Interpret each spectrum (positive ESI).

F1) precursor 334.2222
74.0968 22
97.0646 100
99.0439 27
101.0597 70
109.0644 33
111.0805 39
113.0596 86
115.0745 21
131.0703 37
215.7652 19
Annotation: The ion is C16H32NO6+. Retention time: 1747 s. CE 30.
Annotated peaks: 131.0703 C6H11O3+; 115.0745 C6H11O2+; 113.0596 C6H9O2+; 111.0805 C7H11O+; 109.0644 C7H9O+; 101.0597 C5H9O2+; 99.0439 C5H7O2+; 97.0646 C6H9O+

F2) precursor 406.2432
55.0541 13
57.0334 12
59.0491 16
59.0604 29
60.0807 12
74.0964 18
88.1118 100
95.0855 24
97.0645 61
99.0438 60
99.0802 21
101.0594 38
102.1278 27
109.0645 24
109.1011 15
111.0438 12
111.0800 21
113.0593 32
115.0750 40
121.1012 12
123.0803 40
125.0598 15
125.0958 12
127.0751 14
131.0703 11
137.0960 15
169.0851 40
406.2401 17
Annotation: Best ion formula, uncertain: C19H36NO8+. Retention time: 1749 s. CE 30.
Annotated peaks: 406.2401 C19H36NO8+ precursor; 169.0851 C9H13O3+; 137.0960 C9H13O+; 131.0703 C6H11O3+; 127.0751 C7H11O2+; 125.0958 C8H13O+; 125.0598 C7H9O2+; 123.0803 C8H11O+; 121.1012 C9H13+; 115.0750 C6H11O2+; 113.0593 C6H9O2+; 111.0800 C7H11O+; 111.0438 C6H7O2+; 109.1011 C8H13+; 109.0645 C7H9O+; 101.0594 C5H9O2+; 99.0802 C6H11O+; 99.0438 C5H7O2+; 97.0645 C6H9O+; 95.0855 C7H11+; 59.0491 C3H7O+; 57.0334 C3H5O+; 55.0541 C4H7+

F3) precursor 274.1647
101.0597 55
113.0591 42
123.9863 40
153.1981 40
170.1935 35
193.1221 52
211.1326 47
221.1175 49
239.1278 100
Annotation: C13H24NO5+; most likely C13H20O5 as [M+NH4]+. No structure assigned. Retention time: 1749 s. CE 30.
Annotated peaks: 239.1278 C13H19O4+ loss of H2O + NH3; 221.1175 C13H17O3+ loss of 2 H2O + NH3; 211.1326 C12H19O3+ loss of CH5NO2; 193.1221 C12H17O2+ loss of CH7NO3; 113.0591 C6H9O2+; 101.0597 C5H9O2+

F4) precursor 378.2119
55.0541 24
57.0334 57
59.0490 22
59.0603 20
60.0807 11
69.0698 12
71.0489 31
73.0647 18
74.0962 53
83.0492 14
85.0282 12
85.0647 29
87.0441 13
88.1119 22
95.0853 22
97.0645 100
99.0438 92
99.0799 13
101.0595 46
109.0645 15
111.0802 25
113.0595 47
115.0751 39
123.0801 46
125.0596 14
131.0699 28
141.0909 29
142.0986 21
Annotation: The ion is C17H32NO8+. Retention time: 1750 s. CE 30.
Annotated peaks: 141.0909 C8H13O2+; 131.0699 C6H11O3+; 125.0596 C7H9O2+; 123.0801 C8H11O+; 115.0751 C6H11O2+; 113.0595 C6H9O2+; 111.0802 C7H11O+; 109.0645 C7H9O+; 101.0595 C5H9O2+; 99.0799 C6H11O+; 99.0438 C5H7O2+; 97.0645 C6H9O+; 95.0853 C7H11+; 87.0441 C4H7O2+; 85.0647 C5H9O+; 85.0282 C4H5O2+; 83.0492 C5H7O+; 73.0647 C4H9O+; 71.0489 C4H7O+; 69.0698 C5H9+; 59.0490 C3H7O+; 57.0334 C3H5O+; 55.0541 C4H7+

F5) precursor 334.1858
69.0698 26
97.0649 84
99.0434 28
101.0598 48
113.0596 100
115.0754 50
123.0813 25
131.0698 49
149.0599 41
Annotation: The ion is C15H28NO7+. Retention time: 1756 s. CE 30.
Annotated peaks: 149.0599 C9H9O2+; 131.0698 C6H11O3+; 115.0754 C6H11O2+; 113.0596 C6H9O2+; 101.0598 C5H9O2+; 99.0434 C5H7O2+; 97.0649 C6H9O+; 69.0698 C5H9+

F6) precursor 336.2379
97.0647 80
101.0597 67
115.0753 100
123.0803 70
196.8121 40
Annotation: The ion is C16H34NO6+. Retention time: 1756 s. CE 30.
Annotated peaks: 123.0803 C8H11O+; 115.0753 C6H11O2+; 101.0597 C5H9O2+; 97.0647 C6H9O+

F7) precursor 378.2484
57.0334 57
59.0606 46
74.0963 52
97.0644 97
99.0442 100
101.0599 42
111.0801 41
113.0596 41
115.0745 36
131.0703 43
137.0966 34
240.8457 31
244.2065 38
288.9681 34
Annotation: The ion is C18H36NO7+. Retention time: 1752 s. CE 30.
Annotated peaks: 244.2065 C17H26N+; 137.0966 C9H13O+; 131.0703 C6H11O3+; 115.0745 C6H11O2+; 113.0596 C6H9O2+; 111.0801 C7H11O+; 101.0599 C5H9O2+; 99.0442 C5H7O2+; 97.0644 C6H9O+; 57.0334 C3H5O+

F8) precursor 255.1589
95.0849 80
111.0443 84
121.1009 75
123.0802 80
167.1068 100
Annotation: The ion is C14H23O4+. Retention time: 1754 s. CE 30.
Annotated peaks: 167.1068 C10H15O2+ loss of C4H8O2; 123.0802 C8H11O+; 121.1009 C9H13+; 111.0443 C6H7O2+; 95.0849 C7H11+
Possible structures for C14H22O4 [M+H]+ (probability): 9% CCOC(=O)CC1(C2CC=C(C)CC2)OCCO1; 5% CCOC(=O)C(C)=C1CC(COC(C)=O)C1(C)C; 4% CC1=C2OCCOCCOCCOC2=C(C)CC1; 82% none of these

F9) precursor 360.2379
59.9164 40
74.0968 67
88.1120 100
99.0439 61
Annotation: The ion is C18H34NO6+. Retention time: 1763 s. CE 30.
Annotated peaks: 99.0439 C5H7O2+; 88.1120 C5H14N+; 74.0968 C4H12N+

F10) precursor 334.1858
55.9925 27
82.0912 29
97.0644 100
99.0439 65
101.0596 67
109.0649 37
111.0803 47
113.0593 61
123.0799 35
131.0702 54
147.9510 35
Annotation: The ion is C15H28NO7+. Retention time: 1750 s. CE 30.
Annotated peaks: 131.0702 C6H11O3+; 123.0799 C8H11O+; 113.0593 C6H9O2+; 111.0803 C7H11O+; 109.0649 C7H9O+; 101.0596 C5H9O2+; 99.0439 C5H7O2+; 97.0644 C6H9O+

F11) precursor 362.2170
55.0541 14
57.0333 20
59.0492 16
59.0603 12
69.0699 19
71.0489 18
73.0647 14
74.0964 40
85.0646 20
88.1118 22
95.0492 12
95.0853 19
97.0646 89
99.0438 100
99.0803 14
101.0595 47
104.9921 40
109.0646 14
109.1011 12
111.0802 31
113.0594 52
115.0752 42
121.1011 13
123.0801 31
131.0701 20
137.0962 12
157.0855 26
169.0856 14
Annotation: The ion is C17H32NO7+. Retention time: 1753 s. CE 30.
Annotated peaks: 169.0856 C9H13O3+; 157.0855 C8H13O3+; 137.0962 C9H13O+; 131.0701 C6H11O3+; 123.0801 C8H11O+; 121.1011 C9H13+; 115.0752 C6H11O2+; 113.0594 C6H9O2+; 111.0802 C7H11O+; 109.1011 C8H13+; 109.0646 C7H9O+; 101.0595 C5H9O2+; 99.0803 C6H11O+; 99.0438 C5H7O2+; 97.0646 C6H9O+; 95.0853 C7H11+; 95.0492 C6H7O+; 85.0646 C5H9O+; 73.0647 C4H9O+; 71.0489 C4H7O+; 69.0699 C5H9+; 59.0492 C3H7O+; 57.0333 C3H5O+; 55.0541 C4H7+

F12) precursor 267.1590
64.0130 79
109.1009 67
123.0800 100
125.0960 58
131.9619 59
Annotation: The ion is C15H23O4+. Retention time: 1748 s. CE 30.
Annotated peaks: 125.0960 C8H13O+; 123.0800 C8H11O+; 109.1009 C8H13+

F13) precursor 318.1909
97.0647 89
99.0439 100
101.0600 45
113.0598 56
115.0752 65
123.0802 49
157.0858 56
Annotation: Best ion formula, uncertain: C15H28NO6+. Retention time: 1759 s. CE 30.
Annotated peaks: 157.0858 C8H13O3+; 123.0802 C8H11O+; 115.0752 C6H11O2+; 113.0598 C6H9O2+; 101.0600 C5H9O2+; 99.0439 C5H7O2+; 97.0647 C6H9O+

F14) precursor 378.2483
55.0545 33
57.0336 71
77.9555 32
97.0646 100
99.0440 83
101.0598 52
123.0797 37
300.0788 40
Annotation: The ion is C18H36NO7+. Retention time: 1746 s. CE 30.
Annotated peaks: 123.0797 C8H11O+; 101.0598 C5H9O2+; 99.0440 C5H7O2+; 97.0646 C6H9O+; 57.0336 C3H5O+; 55.0545 C4H7+

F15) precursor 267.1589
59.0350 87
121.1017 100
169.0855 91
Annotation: The ion is C15H23O4+. Retention time: 1761 s. CE 30.
Annotated peaks: 169.0855 C9H13O3+ loss of C6H10O; 121.1017 C9H13+

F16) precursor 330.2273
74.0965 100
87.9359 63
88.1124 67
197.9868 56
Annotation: The ion is C17H32NO5+. Retention time: 1746 s. CE 30.
Annotated peaks: 88.1124 C5H14N+; 74.0965 C4H12N+

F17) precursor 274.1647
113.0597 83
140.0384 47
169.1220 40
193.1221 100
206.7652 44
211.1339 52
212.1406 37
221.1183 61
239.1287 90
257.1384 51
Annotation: C13H24NO5+; most likely C13H20O5 as [M+NH4]+. No structure assigned. Retention time: 1755 s. CE 30.
Annotated peaks: 257.1384 C13H21O5+ loss of NH3; 193.1221 C12H17O2+ loss of CH7NO3; 169.1220 C10H17O2+; 113.0597 C6H9O2+

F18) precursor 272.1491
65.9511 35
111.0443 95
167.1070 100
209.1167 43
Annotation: The ion is C13H22NO5+. Retention time: 1749 s. CE 30.
Annotated peaks: 209.1167 C12H17O3+ loss of CH5NO2; 167.1070 C10H15O2+; 111.0443 C6H7O2+

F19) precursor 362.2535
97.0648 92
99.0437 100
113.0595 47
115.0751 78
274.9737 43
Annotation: The ion is C18H36NO6+. Retention time: 1757 s. CE 30.
Annotated peaks: 115.0751 C6H11O2+; 113.0595 C6H9O2+; 99.0437 C5H7O2+; 97.0648 C6H9O+

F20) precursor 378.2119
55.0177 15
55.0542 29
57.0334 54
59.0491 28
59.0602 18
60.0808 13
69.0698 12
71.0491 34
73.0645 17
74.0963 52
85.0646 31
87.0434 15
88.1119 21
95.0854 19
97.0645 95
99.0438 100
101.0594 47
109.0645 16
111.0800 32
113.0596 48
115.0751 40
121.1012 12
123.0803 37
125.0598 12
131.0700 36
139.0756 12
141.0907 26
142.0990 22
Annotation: The ion is C17H32NO8+. Retention time: 1756 s. CE 30.
Annotated peaks: 141.0907 C8H13O2+; 139.0756 C8H11O2+; 131.0700 C6H11O3+; 125.0598 C7H9O2+; 123.0803 C8H11O+; 121.1012 C9H13+; 115.0751 C6H11O2+; 113.0596 C6H9O2+; 111.0800 C7H11O+; 109.0645 C7H9O+; 101.0594 C5H9O2+; 99.0438 C5H7O2+; 97.0645 C6H9O+; 95.0854 C7H11+; 87.0434 C4H7O2+; 85.0646 C5H9O+; 73.0645 C4H9O+; 71.0491 C4H7O+; 69.0698 C5H9+; 59.0491 C3H7O+; 57.0334 C3H5O+; 55.0542 C4H7+; 55.0177 C3H3O+

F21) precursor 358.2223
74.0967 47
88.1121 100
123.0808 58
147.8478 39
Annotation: The ion is C18H32NO6+. Retention time: 1760 s. CE 30.
Annotated peaks: 123.0808 C8H11O+; 88.1121 C5H14N+; 74.0967 C4H12N+

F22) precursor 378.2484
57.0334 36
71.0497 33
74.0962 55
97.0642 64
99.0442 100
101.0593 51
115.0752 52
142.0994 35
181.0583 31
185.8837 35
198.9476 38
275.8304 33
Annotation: The ion is C18H36NO7+. Retention time: 1758 s. CE 30.
Annotated peaks: 115.0752 C6H11O2+; 101.0593 C5H9O2+; 99.0442 C5H7O2+; 97.0642 C6H9O+; 71.0497 C4H7O+; 57.0334 C3H5O+

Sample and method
Organism: Caenorhabditis elegans
Mass spectrometer: Thermo Orbitrap ID-X Tribrid
Study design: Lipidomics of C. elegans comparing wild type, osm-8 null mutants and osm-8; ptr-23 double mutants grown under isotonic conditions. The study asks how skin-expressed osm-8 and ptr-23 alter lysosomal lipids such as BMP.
Sample metadata: genotype: osm-8(dr170) ptr-23(dr180) double mutant; time: day 1 adult; material: whole worms (day 1 adults); method: positive mode lipidomics, C18; medium: NGM plates with OP50, 51 mM NaCl
Project: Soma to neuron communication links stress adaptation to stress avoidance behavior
